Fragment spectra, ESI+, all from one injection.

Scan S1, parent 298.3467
- {298.3462, 1000} = C20H44N+ (precursor)
- {74.0969, 122} = C4H12N+
- {57.0703, 51} = C4H9+
- {102.0917, 43}
- {71.0860, 42} = C5H11+
- {253.0567, 27}
- {88.0763, 25}
Best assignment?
Ion formula C20H44N+; adduct and structure open. Class: Organonitrogen compounds. Estimated probability 1.00. It comes off at 395 s.

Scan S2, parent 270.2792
- {270.2789, 1000} = C17H36NO+ (precursor)
- {57.0706, 552} = C4H9+
- {71.0860, 393} = C5H11+
- {84.0812, 218} = C5H10N+
- {85.1015, 195} = C6H13+
- {70.0656, 180} = C4H8N+
- {69.0704, 180} = C5H9+
- {55.0550, 180} = C4H7+
- {83.0859, 150} = C6H11+
- {97.1015, 108} = C7H13+
- {224.9315, 71}
- {56.0501, 68} = C3H6N+
- {205.1888, 54}
- {81.0705, 49} = C6H9+
- {57.9188, 45}
Annotation?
Likely formula C17H35NO ([M+H]+, ion C17H36NO+). Estimated probability 0.94. It comes off at 395 s.
Candidates for C17H35NO [M+H]+, with the chance of each: 1-nitrosoheptadecane, CCCCCCCCCCCCCCCCCN=O: 0.27; none of these: 0.73

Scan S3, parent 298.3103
- {298.3096, 1000} = C19H40NO+ (precursor)
- {57.0706, 315} = C4H9+
- {71.0862, 184} = C5H11+
- {85.1017, 109} = C6H13+
- {74.0968, 56} = C4H12N+
- {69.0704, 20} = C5H9+
- {111.0245, 13}
- {275.3038, 12}
- {133.9453, 11}
Best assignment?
Likely formula C19H39NO ([M+H]+, ion C19H40NO+). Estimated probability 0.98. It comes off at 409 s.

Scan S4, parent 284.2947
- {284.2946, 1000} = C18H38NO+ (precursor)
- {69.0705, 253} = C5H9+
- {84.0813, 244} = C5H10N+
- {70.0657, 232} = C4H8N+
- {55.0549, 200} = C4H7+
- {83.0860, 184} = C6H11+
- {57.0706, 170} = C4H9+
- {97.1016, 115} = C7H13+
- {71.0861, 87} = C5H11+
- {266.2841, 68} = C18H36N+ (H2O lost)
- {67.0549, 47} = C5H7+
- {85.1018, 46} = C6H13+
- {56.0502, 44} = C3H6N+
- {98.0969, 40} = C6H12N+
- {81.0704, 39} = C6H9+
- {95.0859, 31} = C7H11+
- {111.1169, 21} = C8H15+
- {109.1013, 14} = C8H13+
- {60.0450, 11} = C2H6NO+
- {80.9484, 11}
What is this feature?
Likely formula C18H37NO ([M+H]+, ion C18H38NO+). Estimated probability 0.90. It comes off at 413 s.
Candidates for C18H37NO [M+H]+, with the chance of each: N-octadecylidenehydroxylamine, CCCCCCCCCCCCCCCCCC=NO: 0.18; none of these: 0.82

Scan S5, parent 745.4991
- {195.0027, 1000} = C3H9NaO6P+
- {217.9052, 199}
- {217.8782, 128}
- {551.5012, 112} = C33H68NaO4+
- {57.0706, 101} = C4H9+
- {71.0861, 80} = C5H11+
- {95.0860, 75} = C7H11+
- {303.3302, 68}
- {83.0862, 66} = C6H11+
- {745.4978, 54} = C38H75NaO10P+ (precursor)
- {67.0548, 48} = C5H7+
- {81.0704, 47} = C6H9+
- {109.1015, 46} = C8H13+
- {357.6823, 39}
- {97.1013, 39}
- {69.0705, 39}
- {276.8624, 37}
- {263.0532, 37}
- {87.9375, 32}
Best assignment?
Likely formula C38H75O10P ([M+Na]+, ion C38H75NaO10P+). Class: Glycerophospholipids. Estimated probability 0.93. It comes off at 423 s.

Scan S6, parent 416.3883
- {416.3883, 1000} = C28H50NO+ (precursor)
- {164.1070, 801} = C10H14NO+
- {57.0706, 196} = C4H9+
- {71.0862, 164} = C5H11+
- {146.0964, 127} = C10H12N+
- {122.0599, 101} = C7H8NO+
- {219.1786, 99}
- {85.1015, 49} = C6H13+
- {91.0548, 32} = C7H7+
- {303.3185, 25}
Best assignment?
Likely formula C28H49NO ([M+H]+, ion C28H50NO+). Estimated probability 0.94. It comes off at 469 s.

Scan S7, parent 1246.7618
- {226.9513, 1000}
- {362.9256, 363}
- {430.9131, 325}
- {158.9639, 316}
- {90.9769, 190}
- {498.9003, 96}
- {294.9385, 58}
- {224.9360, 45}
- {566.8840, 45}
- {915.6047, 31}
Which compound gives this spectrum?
No annotation. It comes off at 481 s.

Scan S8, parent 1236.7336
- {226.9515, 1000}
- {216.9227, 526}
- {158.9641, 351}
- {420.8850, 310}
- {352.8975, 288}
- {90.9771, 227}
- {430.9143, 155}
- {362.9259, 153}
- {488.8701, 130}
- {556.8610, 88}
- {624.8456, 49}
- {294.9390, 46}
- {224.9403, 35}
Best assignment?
No annotation. It comes off at 483 s.

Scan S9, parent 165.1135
- {107.0607, 1000} = C6H7N2+ (C2H6N2 lost)
- {148.0869, 871} = C8H10N3+ (NH3 lost)
- {124.0871, 558} = C6H10N3+ (C2H3N lost)
- {165.1134, 512} = C8H13N4+ (precursor)
- {83.0609, 448} = C4H7N2+ (C4H6N2 lost)
- {66.0345, 65} = C4H4N+ (C4H9N3 lost)
- {59.0610, 57} = C2H7N2+
What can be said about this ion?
Ion formula C8H13N4+; adduct and structure open. Estimated probability 1.00. It comes off at 484 s.

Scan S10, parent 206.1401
- {107.0607, 1000} = C6H7N2+ (C4H9N3 lost)
- {148.0870, 793} = C8H10N3+ (C2H6N2 lost)
- {124.0872, 578} = C6H10N3+ (C4H6N2 lost)
- {165.1136, 549} = C8H13N4+ (C2H3N lost)
- {59.0611, 479} = C2H7N2+
- {83.0609, 309} = C4H7N2+
- {206.1394, 63} = C10H16N5+ (precursor)
- {66.0344, 53} = C4H4N+
- {189.1131, 45} = C10H13N4+ (NH3 lost)
Best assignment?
Ion formula C10H16N5+; adduct and structure open. Estimated probability 1.00. It comes off at 484 s.

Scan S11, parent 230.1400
- {230.1400, 1000} = C12H16N5+ (precursor)
- {148.0869, 163} = C8H10N3+ (C4H6N2 lost)
- {124.0871, 105} = C6H10N3+
- {82.0657, 40} = C5H8N+
- {189.1134, 32} = C10H13N4+ (C2H3N lost)
- {149.0825, 32} = C7H9N4+ (C5H7N lost)
- {107.0608, 30} = C6H7N2+
- {172.0872, 10} = C10H10N3+ (C2H6N2 lost)
Which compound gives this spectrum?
Ion formula C12H16N5+; adduct and structure open. Class: Diazines. Estimated probability 1.00. It comes off at 485 s.

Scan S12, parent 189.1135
- {107.0607, 1000} = C6H7N2+ (C4H6N2 lost)
- {148.0869, 939} = C8H10N3+ (C2H3N lost)
- {189.1134, 809} = C10H13N4+ (precursor)
- {66.0344, 138} = C4H4N+
- {168.0559, 118}
Identity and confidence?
Ion formula C10H13N4+; adduct and structure open. May be an in-source fragment. Estimated probability 1.00. It comes off at 485 s.

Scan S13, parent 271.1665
- {271.1664, 1000} = C14H19N6+ (precursor)
- {124.0871, 525} = C6H10N3+
- {148.0870, 486} = C8H10N3+
- {189.1136, 392} = C10H13N4+ (C4H6N2 lost)
- {230.1402, 117} = C12H16N5+ (C2H3N lost)
- {219.8981, 101}
- {254.1397, 74} = C14H16N5+ (NH3 lost)
- {135.0034, 51}
- {66.0343, 39} = C4H4N+
- {123.0916, 34} = C7H11N2+
- {107.0606, 33} = C6H7N2+
- {172.0868, 32} = C10H10N3+ (C4H9N3 lost)
- {213.1126, 30}
- {112.0408, 24}
- {119.0663, 19}
Annotation?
Ion formula probably C14H19N6+. Estimated probability 0.58. It comes off at 486 s.

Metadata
Sample origin: Bacillus subtilis
Mass spectrometer: Q Exactive HF
Preparation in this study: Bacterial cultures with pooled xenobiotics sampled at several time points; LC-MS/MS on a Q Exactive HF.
Sample: time: time point 9; method: Q Exactive HF
Project: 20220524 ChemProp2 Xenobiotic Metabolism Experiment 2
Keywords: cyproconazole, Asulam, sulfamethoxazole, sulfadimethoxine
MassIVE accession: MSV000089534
